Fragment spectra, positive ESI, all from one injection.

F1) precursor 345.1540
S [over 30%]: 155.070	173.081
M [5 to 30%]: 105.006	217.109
Composition C14H26NaO8+; not identified further. This ion alone may not settle the call. Confidence 0.91. tR 0.1 min.
Peak assignments: 217.109 C10H17O5+

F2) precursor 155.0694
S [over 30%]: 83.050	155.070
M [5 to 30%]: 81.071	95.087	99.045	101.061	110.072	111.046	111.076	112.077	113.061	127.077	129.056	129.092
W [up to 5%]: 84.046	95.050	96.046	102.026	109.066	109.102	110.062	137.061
Composition C8H11O3+; not identified further. Possibly formed in the source. Confidence 0.91. tR 0.1 min.
Peak assignments: 137.061 C8H9O2+ loss of H2O; 129.056 C6H9O3+ loss of C2H2; 127.077 C7H11O2+ loss of CO; 113.061 C6H9O2+ loss of C2H2O; 111.046 C6H7O2+ loss of C2H4O; 109.066 C7H9O+ loss of CH2O2; 101.061 C5H9O2+ loss of C3H2O; 99.045 C5H7O2+ loss of C3H4O; 95.050 C6H7O+ loss of C2H4O2; 83.050 C5H7O+ loss of C3H4O2; 81.071 C6H9+ loss of C2H2O3

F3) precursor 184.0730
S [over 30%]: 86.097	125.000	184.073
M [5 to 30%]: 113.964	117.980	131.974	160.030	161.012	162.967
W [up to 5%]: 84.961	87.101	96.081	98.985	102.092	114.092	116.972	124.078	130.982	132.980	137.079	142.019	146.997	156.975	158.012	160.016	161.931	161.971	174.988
Composition C5H15NO4P+; not identified further. Confidence 1.00. tR 0.4 min.
Peak assignments: 184.073 C5H15NO4P+ (precursor); 125.000 C2H6O4P+ loss of C3H9N; 102.092 C5H12NO+ loss of H3O3P; 98.985 H4O4P+ loss of C5H11N; 86.097 C5H12N+ loss of H3PO4

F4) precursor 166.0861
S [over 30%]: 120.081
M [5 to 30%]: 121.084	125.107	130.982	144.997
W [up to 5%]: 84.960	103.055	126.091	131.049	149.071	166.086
Best structure, with high confidence: Phenylalanine, NC(Cc1ccccc1)C(=O)O (C9H11NO2, [M+H]+). Class: Carboxylic acids and derivatives. Confidence 0.92. tR 0.5 min.
Peak assignments: 166.086 C9H12NO2+ (precursor); 120.081 C8H10N+ phenylalanine immonium
Ranked candidates for C9H11NO2 [M+H]+: Phenylalanine, NC(Cc1ccccc1)C(=O)O (92%); something else (8%)

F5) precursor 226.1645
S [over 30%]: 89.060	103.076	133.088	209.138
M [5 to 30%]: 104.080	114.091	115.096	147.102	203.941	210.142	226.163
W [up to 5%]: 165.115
Composition C9H24NO5+; not identified further. Confidence 1.00. tR 1.1 min.
Peak assignments: 209.138 C9H21O5+ loss of NH3; 147.102 C7H15O3+ loss of C2H9NO2; 103.076 C5H11O2+; 89.060 C4H9O2+

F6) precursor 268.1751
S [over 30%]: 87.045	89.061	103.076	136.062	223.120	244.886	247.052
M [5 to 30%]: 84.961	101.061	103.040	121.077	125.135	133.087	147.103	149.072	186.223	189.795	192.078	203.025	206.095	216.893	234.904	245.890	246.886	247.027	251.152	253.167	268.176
Composition C11H26NO6+; not identified further. Confidence 0.91. tR 1.2 min.
Peak assignments: 268.176 C11H26NO6+ (precursor); 251.152 C11H23O6+ loss of NH3; 223.120 C9H19O6+ loss of C2H7N; 147.103 C7H15O3+; 103.076 C5H11O2+; 103.040 C4H7O3+; 101.061 C5H9O2+; 89.061 C4H9O2+; 87.045 C4H7O2+

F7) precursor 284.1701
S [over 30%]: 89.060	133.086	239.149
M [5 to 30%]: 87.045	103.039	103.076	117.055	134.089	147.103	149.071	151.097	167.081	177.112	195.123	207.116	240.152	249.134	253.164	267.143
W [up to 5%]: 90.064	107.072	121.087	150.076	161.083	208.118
C11H26NO7+; most likely C11H22O7 as [M+NH4]+. No structure assigned. Confidence 1.00. tR 1.7 min.
Peak assignments: 267.143 C11H23O7+ loss of NH3; 249.134 C11H21O6+ loss of H2O + NH3; 239.149 C10H23O6+ loss of CH3NO; 195.123 C8H19O5+ loss of C3H7NO2; 177.112 C8H17O4+; 151.097 C6H15O4+; 147.103 C7H15O3+; 117.055 C5H9O3+; 103.076 C5H11O2+; 103.039 C4H7O3+; 89.060 C4H9O2+; 87.045 C4H7O2+
Ranked candidates for C11H22O7 [M+NH4]+: O=COCCOCCOCCOCCOCCO (in silico) (18%); something else (82%)

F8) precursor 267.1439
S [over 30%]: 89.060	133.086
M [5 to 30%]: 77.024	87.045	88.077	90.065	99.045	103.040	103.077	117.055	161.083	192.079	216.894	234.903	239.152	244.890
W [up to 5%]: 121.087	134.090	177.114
C11H23O7+; most likely C11H22O7 as [M+H]+. No structure assigned. Confidence 0.99. tR 1.8 min.
Peak assignments: 161.083 C7H13O4+; 117.055 C5H9O3+; 103.077 C5H11O2+; 103.040 C4H7O3+; 99.045 C5H7O2+; 89.060 C4H9O2+; 87.045 C4H7O2+; 77.024 C2H5O3+
Ranked candidates for C11H22O7 [M+H]+: O=COCCOCCOCCOCCOCCO (in silico) (11%); something else (89%)

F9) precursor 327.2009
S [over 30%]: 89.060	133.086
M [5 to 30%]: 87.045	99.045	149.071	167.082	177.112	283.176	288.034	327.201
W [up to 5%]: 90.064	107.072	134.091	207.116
Composition C14H31O8+; not identified further. Class: Organooxygen compounds. Confidence 1.00. tR 1.9 min.
Peak assignments: 327.201 C14H31O8+ (precursor); 283.176 C12H27O7+ loss of C2H4O; 177.112 C8H17O4+; 99.045 C5H7O2+; 89.060 C4H9O2+; 87.045 C4H7O2+

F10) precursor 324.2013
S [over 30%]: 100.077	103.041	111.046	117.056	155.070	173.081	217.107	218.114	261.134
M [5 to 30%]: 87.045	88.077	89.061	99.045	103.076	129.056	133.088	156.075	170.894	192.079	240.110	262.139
Composition C14H30NO7+; not identified further. Confidence 0.95. tR 2.1 min.
Peak assignments: 261.134 C12H21O6+ loss of C2H9NO; 240.110 C8H18NO7+ loss of C6H12; 173.081 C8H13O4+; 129.056 C6H9O3+; 117.056 C5H9O3+; 111.046 C6H7O2+; 103.076 C5H11O2+; 103.041 C4H7O3+; 99.045 C5H7O2+; 89.061 C4H9O2+; 87.045 C4H7O2+

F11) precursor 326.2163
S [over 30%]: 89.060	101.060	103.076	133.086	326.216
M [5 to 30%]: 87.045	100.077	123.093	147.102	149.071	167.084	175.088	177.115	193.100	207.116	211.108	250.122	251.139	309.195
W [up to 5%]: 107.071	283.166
C14H32NO7+; most likely C14H28O7 as [M+NH4]+. No structure assigned. Confidence 0.93. tR 2.2 min.
Peak assignments: 326.216 C14H32NO7+ (precursor); 309.195 C14H29O7+ loss of NH3; 147.102 C7H15O3+; 103.076 C5H11O2+; 101.060 C5H9O2+; 89.060 C4H9O2+; 87.045 C4H7O2+

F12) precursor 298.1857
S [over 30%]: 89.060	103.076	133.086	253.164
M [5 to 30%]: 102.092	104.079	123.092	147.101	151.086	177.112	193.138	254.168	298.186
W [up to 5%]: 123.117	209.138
C12H28NO7+; most likely C12H24O7 as [M+NH4]+. No structure assigned. Confidence 0.96. tR 2.3 min.
Peak assignments: 298.186 C12H28NO7+ (precursor); 253.164 C11H25O6+ loss of CH3NO; 177.112 C8H17O4+; 147.101 C7H15O3+; 103.076 C5H11O2+; 89.060 C4H9O2+
Ranked candidates for C12H24O7 [M+NH4]+: COCCOCCOCCOCCOCCOC=O (17%); something else (83%)

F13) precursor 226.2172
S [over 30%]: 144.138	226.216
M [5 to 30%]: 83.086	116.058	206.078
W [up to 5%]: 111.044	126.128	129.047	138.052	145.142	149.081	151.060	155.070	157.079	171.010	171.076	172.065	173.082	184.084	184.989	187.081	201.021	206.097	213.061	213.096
C14H28NO+; most likely C14H27NO as [M+H]+. No structure assigned. Confidence 0.91. tR 2.5 min.
Peak assignments: 226.216 C14H28NO+ (precursor); 144.138 C8H18NO+ loss of C6H10; 126.128 C8H16N+; 83.086 C6H11+
Ranked candidates for C14H27NO [M+H]+: 2-(dicyclohexylamino)ethanol, OCCN(C1CCCCC1)C1CCCCC1 (27%); N-cyclohexyloctanamide, CCCCCCCC(=O)NC1CCCCC1 (5%); something else (68%)

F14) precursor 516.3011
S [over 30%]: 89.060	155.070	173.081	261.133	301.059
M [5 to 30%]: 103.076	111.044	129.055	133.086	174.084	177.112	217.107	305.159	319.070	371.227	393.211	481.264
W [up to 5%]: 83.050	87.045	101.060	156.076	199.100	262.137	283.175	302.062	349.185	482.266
C22H46NO12+; most likely C22H42O12 as [M+NH4]+. No structure assigned. Confidence 0.95. tR 2.9 min.
Peak assignments: 481.264 C22H41O11+ loss of H2O + NH3; 371.227 C16H35O9+; 261.133 C12H21O6+; 217.107 C10H17O5+; 177.112 C8H17O4+; 173.081 C8H13O4+; 129.055 C6H9O3+; 111.044 C6H7O2+; 103.076 C5H11O2+; 101.060 C5H9O2+; 89.060 C4H9O2+; 83.050 C5H7O+
Ranked candidates for C22H42O12 [M+NH4]+: O=C(O)CCCCC(=O)OCCOCCOCCOCCOCCOCCOCCOCCO (30%); something else (70%)

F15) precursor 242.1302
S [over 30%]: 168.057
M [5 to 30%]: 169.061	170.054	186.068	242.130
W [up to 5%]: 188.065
Best structure, with high confidence: threo-Dihydrobupropion, CC(NC(C)(C)C)C(O)c1cccc(Cl)c1 (C13H20ClNO, [M+H]+). Class: Benzene and substituted derivatives. Confidence 0.96. tR 2.9 min.
Peak assignments: 242.130 C13H21ClNO+ (precursor); 186.068 C9H13ClNO+ from *NC(C)C(O)c1cccc(Cl)c1; 168.057 C9H11ClN+ loss of C4H10O
Ranked candidates for C13H20ClNO [M+H]+: threo-Dihydrobupropion, CC(NC(C)(C)C)C(O)c1cccc(Cl)c1 (96%); something else (4%)

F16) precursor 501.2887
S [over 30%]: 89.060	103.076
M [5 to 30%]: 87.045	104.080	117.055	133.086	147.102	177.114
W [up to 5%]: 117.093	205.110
Composition C22H45O12+; not identified further. This ion alone may not settle the call. Confidence 0.93. tR 3.0 min.
Peak assignments: 177.114 C8H17O4+; 147.102 C7H15O3+; 117.055 C5H9O3+; 103.076 C5H11O2+; 89.060 C4H9O2+; 87.045 C4H7O2+

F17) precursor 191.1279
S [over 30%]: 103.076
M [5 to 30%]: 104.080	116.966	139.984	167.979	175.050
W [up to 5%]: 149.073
Composition C9H19O4+; not identified further. Confidence 0.95. tR 3.1 min.
Peak assignments: 103.076 C5H11O2+ loss of C4H8O2
Ranked candidates: COCCOCCOCCOCCO as [M+H-H2O]+ (15%); 1,4,7,10-tetraoxacyclotridecane, C1COCCOCCOCCOC1 as [M+H]+ (6%); something else (79%)

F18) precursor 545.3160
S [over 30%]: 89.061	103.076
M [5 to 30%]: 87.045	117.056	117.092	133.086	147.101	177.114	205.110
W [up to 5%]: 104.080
Composition C24H49O13+; not identified further. Class: Carboxylic acids and derivatives. Confidence 0.98. tR 3.1 min.
Peak assignments: 177.114 C8H17O4+; 147.101 C7H15O3+; 117.092 C6H13O2+; 117.056 C5H9O3+; 103.076 C5H11O2+; 89.061 C4H9O2+; 87.045 C4H7O2+

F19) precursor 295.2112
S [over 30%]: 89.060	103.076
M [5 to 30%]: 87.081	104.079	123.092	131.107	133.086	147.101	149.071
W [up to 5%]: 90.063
C14H31O6+; most likely C14H30O6 as [M+H]+. No structure assigned. Class: Organooxygen compounds. Confidence 1.00. tR 3.2 min.
Peak assignments: 147.101 C7H15O3+; 131.107 C7H15O2+; 103.076 C5H11O2+; 89.060 C4H9O2+; 87.081 C5H11O+
Ranked candidates for C14H30O6 [M+H]+: CCCOCCOCCOCCOCCOCCOC (21%); COCCOCCOCCOCCOCCOC(C)C (6%); something else (73%)

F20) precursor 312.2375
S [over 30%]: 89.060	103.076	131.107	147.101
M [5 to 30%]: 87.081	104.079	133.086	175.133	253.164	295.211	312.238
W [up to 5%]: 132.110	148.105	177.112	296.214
C14H34NO6+; most likely C14H30O6 as [M+NH4]+. No structure assigned. Class: Organooxygen compounds. Confidence 0.99. tR 3.2 min.
Peak assignments: 312.238 C14H34NO6+ (precursor); 295.211 C14H31O6+ loss of NH3; 253.164 C11H25O6+ loss of C3H9N; 147.101 C7H15O3+; 131.107 C7H15O2+; 103.076 C5H11O2+; 89.060 C4H9O2+; 87.081 C5H11O+
Ranked candidates for C14H30O6 [M+NH4]+: CCCOCCOCCOCCOCCOCCOC (26%); COCCOCCOCCOCCOCCOC(C)C (6%); something else (68%)

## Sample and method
Organism or sample type: Homo sapiens
Acquired on: Q Exactive
Preparation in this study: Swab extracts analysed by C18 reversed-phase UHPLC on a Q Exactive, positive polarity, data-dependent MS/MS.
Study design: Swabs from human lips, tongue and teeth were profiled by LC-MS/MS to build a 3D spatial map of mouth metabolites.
Material: mouth swab
Method: C18 RP-UHPLC, Q Exactive, positive mode
Study: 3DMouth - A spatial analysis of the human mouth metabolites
